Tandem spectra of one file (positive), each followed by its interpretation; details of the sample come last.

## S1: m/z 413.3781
89.0599 / 8; 113.1319 / 5 "C8H17+"; 123.1166 / 6 "C9H15+"; 133.1009 / 9 "C10H13+"; 135.1167 / 7 "C10H15+"; 147.1137 / 5; 159.1171 / 9 "C12H15+"; 173.1330 / 9 "C13H17+"; 177.1296 / 8; 187.1523 / 5; 199.1498 / 5; 207.0549 / 4; 207.1358 / 6; 213.1609 / 10; 214.1675 / 9; 227.1828 / 5; 241.1940 / 7 "C18H25+ (C11H24O lost)"; 395.3680 / 37 "C29H47+ (H2O lost)"; 396.3728 / 18; 411.3005 / 6; 411.3645 / 9; 413.3770 / 100 "C29H49O+ precursor".
Result: The ion is C29H49O+. Class: Steroids and steroid derivatives. Observed at 402 s.
Possible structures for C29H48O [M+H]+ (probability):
CC(C)CCCC(C)C1CCC2C3=CC=C4C(C)(C)C(O)CCC4(C)C3CCC21C: 0.19
CC(C)CCCC(C)C1CCC2C3=CC=C4CCC(O)CCC4(C)C(CCC21C)C3: 0.07
something else: 0.74

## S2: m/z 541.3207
89.0597 / 11 "C4H9O2+"; 97.1016 / 5 "C7H13+"; 133.0858 / 16 "C6H13O3+"; 177.1145 / 5; 197.1146 / 3; 215.1273 / 100 "C11H19O4+"; 216.1302 / 12; 259.1521 / 16; 303.1791 / 15 "C15H27O6+"; 315.1831 / 4; 347.2087 / 4; 375.1842 / 4; 435.2562 / 7 "C21H39O9+ (C4H10O3 lost)"; 523.3102 / 52 "C25H47O11+ (H2O lost)"; 524.3232 / 10; 525.3192 / 3; 538.2487 / 4; 538.3177 / 10; 538.8013 / 3; 539.2618 / 4; 539.3004 / 6; 541.3207 / 18 "C25H49O12+ precursor".
Result: Ion C25H49O12+, likely [M+H]+ of C25H48O12; structure open. Observed at 221 s.
Possible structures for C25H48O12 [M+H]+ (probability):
O=C(O)CCCCCCCC(=O)OCCOCCOCCOCCOCCOCCOCCOCCO (in silico): 0.19
something else: 0.81

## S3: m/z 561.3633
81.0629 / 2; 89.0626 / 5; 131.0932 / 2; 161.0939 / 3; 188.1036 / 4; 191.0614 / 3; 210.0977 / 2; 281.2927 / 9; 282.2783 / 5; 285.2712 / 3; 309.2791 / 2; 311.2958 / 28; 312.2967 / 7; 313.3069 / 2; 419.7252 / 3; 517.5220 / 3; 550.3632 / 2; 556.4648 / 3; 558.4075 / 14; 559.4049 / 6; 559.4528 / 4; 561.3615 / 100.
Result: Unassigned. Observed at 464 s.

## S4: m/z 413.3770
97.1028 / 3; 109.1021 / 5; 111.1185 / 3; 123.1167 / 3 "C9H15+"; 133.1008 / 4 "C10H13+"; 135.1162 / 3 "C10H15+"; 147.1146 / 3; 149.1359 / 4; 159.1164 / 14 "C12H15+"; 161.1309 / 4; 173.1292 / 3; 175.1484 / 3 "C13H19+"; 177.1286 / 7; 187.1469 / 6 "C14H19+"; 201.1649 / 7; 213.1644 / 4 "C16H21+"; 227.1798 / 5 "C17H23+ (C12H26O lost)"; 241.1983 / 3; 395.3682 / 51 "C29H47+ (H2O lost)"; 396.3716 / 11; 411.3137 / 9; 413.3785 / 100 "C29H49O+ precursor".
Result: The ion is C29H49O+. Observed at 464 s.
Possible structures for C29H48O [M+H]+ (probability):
4,4-dimethyl-8,14-cholestadien-3beta-ol, CC(C)CCCC(C)C1CC=C2C3=C(CCC21C)C1(C)CCC(O)C(C)(C)C1CC3: 0.08
C=C1CCC(O)CC1=CC(C)=C1CCCC2(C)C1CCC2C(C)CCC(C)C(C)C: 0.04
something else: 0.88

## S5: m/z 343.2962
105.0703 / 4 "C8H9+"; 132.0913 / 4; 135.0805 / 3; 137.0973 / 4; 150.1337 / 4; 175.0840 / 4; 175.1143 / 4; 179.1027 / 4; 219.1328 / 4; 225.1000 / 3; 226.0979 / 4; 240.2320 / 100 "C15H30NO+ (C4H9NO2 lost)"; 241.2362 / 12; 283.1596 / 3; 303.2591 / 4; 305.1522 / 4; 305.2065 / 4; 307.1833 / 4; 324.2091 / 3; 325.2454 / 4; 341.2484 / 4; 343.2959 / 18 "C19H39N2O3+ precursor".
Result: The ion is C19H39N2O3+. Observed at 274 s.

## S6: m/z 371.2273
89.0595 / 64 "C4H9O2+"; 95.0857 / 5 "C7H11+"; 103.0417 / 5; 131.0698 / 10 "C6H11O3+"; 133.0852 / 78 "C6H13O3+"; 177.1110 / 56 "C8H17O4+ (C8H18O5 lost)"; 178.1160 / 5; 195.1125 / 5; 204.1206 / 5; 221.1374 / 11 "C10H21O5+ (C6H14O4 lost)"; 239.1489 / 5 "C10H23O6+ (C6H12O3 lost)"; 257.1354 / 5; 265.1630 / 6 "C12H25O6+ (C4H10O3 lost)"; 277.0909 / 7; 278.1291 / 6; 283.1729 / 15; 292.0735 / 5; 329.9632 / 5; 369.1219 / 6; 369.1540 / 10; 369.2003 / 12; 371.2268 / 100 "C16H35O9+ precursor".
Result: The ion is C16H35O9+. Observed at 132 s.

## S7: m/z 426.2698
89.0602 / 7 "C4H9O2+"; 161.0998 / 5; 176.0471 / 6; 181.0481 / 4; 197.1175 / 5 "C11H17O3+"; 215.1275 / 100 "C11H19O4+"; 216.1243 / 11; 239.1505 / 7; 259.1564 / 7; 275.1246 / 4; 287.1277 / 7; 303.1760 / 3; 347.2097 / 3; 351.1537 / 4; 391.2333 / 42 "C19H35O8+ (H2O + NH3 lost)"; 392.2377 / 6; 409.2422 / 25 "C19H37O9+ (NH3 lost)"; 410.2506 / 4; 411.2438 / 3; 424.1927 / 7; 424.2329 / 13; 426.2698 / 9 "C19H40NO9+ precursor".
Result: Ion C19H40NO9+, likely [M+NH4]+ of C19H36O9; structure open. Observed at 210 s.
Possible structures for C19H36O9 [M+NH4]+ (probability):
O=C(O)CCCCCCCC(=O)OCCOCCOCCOCCOCCO (in silico): 0.19
something else: 0.81

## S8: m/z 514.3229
89.0591 / 3; 125.0978 / 5; 133.0874 / 10; 177.1112 / 4 "C8H17O4+"; 197.1153 / 5; 215.1277 / 100 "C11H19O4+"; 216.1326 / 14; 259.1215 / 4; 259.1533 / 13 "C13H23O5+"; 260.1562 / 4; 303.1800 / 8; 391.2390 / 5; 479.2859 / 24 "C23H43O10+ (H2O + NH3 lost)"; 480.2837 / 10; 481.2935 / 4; 497.2947 / 22 "C23H45O11+ (NH3 lost)"; 498.2983 / 6; 511.2684 / 3; 511.3271 / 3; 512.2480 / 4; 512.3203 / 3; 514.3235 / 31.
Result: Ion C23H48NO11+, likely [M+NH4]+ of C23H44O11; structure open. Observed at 218 s.
Possible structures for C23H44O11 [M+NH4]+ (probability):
O=C(O)CCCCCCCC(=O)OCCOCCOCCOCCOCCOCCOCCO (in silico): 0.20
something else: 0.80

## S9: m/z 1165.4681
249.1120 / 100 "C14H17O4+"; 250.1148 / 18; 251.1257 / 5; 267.1223 / 60 "C14H19O5+"; 268.1262 / 9; 421.1869 / 4 "C22H29O8+".
Result: The ion is C56H77O26+. Class: Lignan glycosides. Observed at 153 s.
Possible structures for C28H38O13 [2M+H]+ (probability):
Lyoniresinol 9'-glucoside, COc1cc(C2c3c(cc(OC)c(O)c3OC)CC(CO)C2COC2OC(CO)C(O)C(O)C2O)cc(OC)c1O: 0.30
Lyoniresinol 9-glucoside, COc1cc(C2c3c(cc(OC)c(O)c3OC)CC(COC3OC(CO)C(O)C(O)C3O)C2CO)cc(OC)c1O: 0.12
COc1cc(C2c3c(cc(OC)c(OC)c3O)CC(COC3OC(CO)C(O)C(O)C3O)C2CO)cc(O)c1OC: 0.03
something else: 0.55

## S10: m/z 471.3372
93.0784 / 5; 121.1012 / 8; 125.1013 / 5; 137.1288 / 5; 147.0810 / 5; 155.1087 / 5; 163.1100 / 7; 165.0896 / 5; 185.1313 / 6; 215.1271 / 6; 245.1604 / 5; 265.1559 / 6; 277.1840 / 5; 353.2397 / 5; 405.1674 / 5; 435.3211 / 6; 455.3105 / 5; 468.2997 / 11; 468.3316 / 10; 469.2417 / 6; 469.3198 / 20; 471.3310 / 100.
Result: No annotation. Observed at 323 s.

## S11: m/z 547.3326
87.0437 / 6 "C4H7O2+"; 89.0593 / 61 "C4H9O2+"; 131.0697 / 7 "C6H11O3+"; 133.0859 / 83 "C6H13O3+"; 134.0901 / 8; 175.0971 / 6 "C8H15O4+"; 177.1121 / 66 "C8H17O4+"; 178.1150 / 4; 179.1234 / 4; 221.1384 / 20 "C10H21O5+"; 265.1678 / 11; 267.1576 / 10 "C15H23O4+"; 283.1766 / 5; 305.1355 / 6; 307.1512 / 7; 309.1966 / 6; 327.2039 / 5; 353.2169 / 6 "C16H33O8+ (C8H18O5 lost)"; 459.2790 / 4 "C20H43O11+ (C4H8O2 lost)"; 503.3072 / 11 "C22H47O12+ (C2H4O lost)"; 545.1959 / 7; 547.3318 / 100 "C24H51O13+ precursor".
Result: The ion is C24H51O13+. Observed at 164 s.

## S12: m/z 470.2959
89.0582 / 10; 124.0846 / 6; 133.0835 / 9; 144.0768 / 5; 177.1125 / 13 "C8H17O4+"; 199.1337 / 7; 215.1272 / 100 "C11H19O4+"; 216.1322 / 15; 259.1497 / 10; 283.1599 / 5; 287.1400 / 7; 299.1088 / 9; 303.1772 / 10; 304.1771 / 7; 366.1940 / 6; 435.2581 / 37 "C21H39O9+ (H2O + NH3 lost)"; 453.2708 / 37; 454.2698 / 8; 467.2703 / 15; 467.9199 / 6; 468.2559 / 9; 470.2938 / 26 "C21H44NO10+ precursor".
Result: Ion C21H44NO10+, likely [M+NH4]+ of C21H40O10; structure open. Observed at 215 s.
Possible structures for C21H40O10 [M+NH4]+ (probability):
O=C(O)CCCCCCCC(=O)OCCOCCOCCOCCOCCOCCO (in silico): 0.17
something else: 0.83

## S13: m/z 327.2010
89.0594 / 53 "C4H9O2+ from *CCOCCO"; 90.0642 / 7; 124.9890 / 5; 133.0848 / 99 "C6H13O3+ from *CCOCCOCCO"; 135.0954 / 5; 165.0766 / 5; 167.0723 / 5; 177.1116 / 34 "C8H17O4+ from *CCOCCOCCOCCO"; 178.1165 / 10; 183.0684 / 6; 195.1255 / 6; 199.0247 / 4; 211.0949 / 5; 238.0996 / 4; 247.0880 / 5; 249.0842 / 4; 268.0706 / 13; 280.0843 / 7; 284.1784 / 6; 306.0765 / 4; 325.1650 / 21; 327.2018 / 100 "C14H31O8+ precursor".
Result: C14H30O8, seen as [M+H]+; assigned to heptaethylene glycol, OCCOCCOCCOCCOCCOCCOCCO. Observed at 119 s.
Possible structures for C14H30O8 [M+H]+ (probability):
heptaethylene glycol, OCCOCCOCCOCCOCCOCCOCCO: 1.00
something else: 0.00

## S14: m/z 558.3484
89.0597 / 10 "C4H9O2+"; 125.0900 / 6; 133.0878 / 9; 143.1057 / 5 "C8H15O2+"; 183.1064 / 5; 197.1173 / 6 "C11H17O3+"; 205.0820 / 5; 209.1219 / 5; 215.1281 / 100 "C11H19O4+"; 216.1293 / 20; 259.1530 / 11 "C13H23O5+"; 261.1486 / 5 "C16H21O3+"; 303.1792 / 27 "C15H27O6+"; 310.1724 / 4; 335.1770 / 6; 335.2209 / 6; 383.1828 / 5; 523.3101 / 35 "C25H47O11+ (H2O + NH3 lost)"; 541.3179 / 45; 543.3049 / 4; 556.3083 / 12; 558.3482 / 60 "C25H52NO12+ precursor".
Result: Ion C25H52NO12+, likely [M+NH4]+ of C25H48O12; structure open. Observed at 221 s.
Possible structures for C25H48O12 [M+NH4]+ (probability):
O=C(O)CCCCCCCC(=O)OCCOCCOCCOCCOCCOCCOCCOCCO (in silico): 0.15
O=C(CCCCCCCC(=O)OCCOCCOCCOCCO)OCCOCCOCCOCCO (in silico): 0.06
something else: 0.79

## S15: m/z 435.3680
85.1005 / 36 "C6H13+"; 87.0820 / 9; 89.0599 / 74; 99.1166 / 10 "C7H15+"; 107.0700 / 8 "C4H11O3+"; 113.1346 / 9; 127.1499 / 19; 133.0865 / 78; 134.0896 / 11; 151.0994 / 8; 175.1501 / 7; 177.1118 / 33; 183.2124 / 8; 195.1216 / 12 "C8H19O5+"; 197.2288 / 15; 227.2331 / 7; 239.1488 / 51 "C10H23O6+ (C14H28 lost)"; 240.1663 / 8; 241.2525 / 11 "C16H33O+ (C8H18O5 lost)"; 285.2788 / 13 "C18H37O2+ (C6H14O4 lost)"; 329.2972 / 6; 435.3678 / 100 "C24H51O6+ precursor".
Result: Ion C24H51O6+, likely [M+H]+ of C24H50O6; structure open. Class: Organooxygen compounds. Observed at 429 s.
Possible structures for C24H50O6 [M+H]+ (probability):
CCCCCCCCCCCCCCOCCOCCOCCOCCOCCO: 0.47
something else: 0.53

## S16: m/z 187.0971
81.0691 / 7 "C6H9+ (C3H6O4 lost)"; 82.0724 / 5; 95.0864 / 20; 96.0864 / 4; 99.0777 / 4; 101.0231 / 8 "C4H5O3+ (C5H10O lost)"; 105.0698 / 11 "C8H9+ (CH6O4 lost)"; 111.0394 / 5; 123.0805 / 100 "C8H11O+ (CH2O2 + H2O lost)"; 124.0828 / 11; 125.0954 / 5 "C8H13O+ (CH2O3 lost)"; 127.0983 / 5; 141.0884 / 41; 142.0965 / 4; 151.0789 / 26; 153.0888 / 13; 159.1083 / 6; 169.0856 / 39 "C9H13O3+ (H2O lost)"; 170.0904 / 9; 181.0468 / 4; 183.0109 / 4; 187.0982 / 39 "C9H15O4+ precursor".
Result: Ion C9H15O4+, likely [M+H]+ of C9H14O4; structure open. Observed at 127 s.
Possible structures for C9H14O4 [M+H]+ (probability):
3-(7-oxooxepan-2-yl)propanoic acid, O=C(O)CCC1CCCCC(=O)O1: 0.06
something else: 0.94

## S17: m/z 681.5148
89.0589 / 3; 133.0868 / 7; 177.1124 / 5 "C8H17O4+"; 311.2946 / 100 "C20H39O2+"; 312.2986 / 25; 679.4407 / 10; 681.5146 / 13 "C36H73O11+ precursor".
Result: Ion C36H73O11+, likely [M+H]+ of C36H72O11; structure open. Observed at 475 s.
Possible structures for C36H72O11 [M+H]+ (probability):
CCCCCCCCCCCCCCCCCC(=O)OCCOCCOCCOCCOCCOCCOCCOCCOCCO: 0.47
something else: 0.53

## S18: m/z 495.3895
85.1012 / 20 "C6H13+"; 87.0456 / 6; 89.0598 / 100 "C4H9O2+"; 90.0631 / 6; 99.1183 / 12; 113.1326 / 6 "C8H17+"; 117.0907 / 14 "C6H13O2+"; 127.1469 / 6; 133.0856 / 100 "C6H13O3+"; 134.0897 / 7; 169.1946 / 17 "C12H25+"; 177.1127 / 66 "C8H17O4+"; 178.1159 / 6; 213.2220 / 17; 221.1395 / 15; 239.1474 / 7 "C10H23O6+"; 257.2487 / 20; 283.1753 / 8 "C12H27O7+"; 301.2730 / 23 "C18H37O3+ (C8H18O5 lost)"; 327.2012 / 56 "C14H31O8+ (C12H24 lost)"; 407.3406 / 7; 495.3900 / 90 "C26H55O8+ precursor".
Result: Ion C26H55O8+, likely [M+H]+ of C26H54O8; structure open. Class: Organooxygen compounds. Observed at 387 s.
Possible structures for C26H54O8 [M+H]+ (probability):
Dodecylheptaglycol, CCCCCCCCCCCCOCCOCCOCCOCCOCCOCCOCCO: 0.48
something else: 0.52

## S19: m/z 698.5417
133.0842 / 4; 311.2945 / 100 "C20H39O2+"; 312.2976 / 26; 313.2997 / 4; 419.2236 / 8; 681.5162 / 11 "C36H73O11+ (NH3 lost)"; 682.5143 / 5; 696.4351 / 3; 698.5411 / 48 "C36H76NO11+ precursor".
Result: The ion is C36H76NO11+. This ion alone may not settle the call. Observed at 474 s.
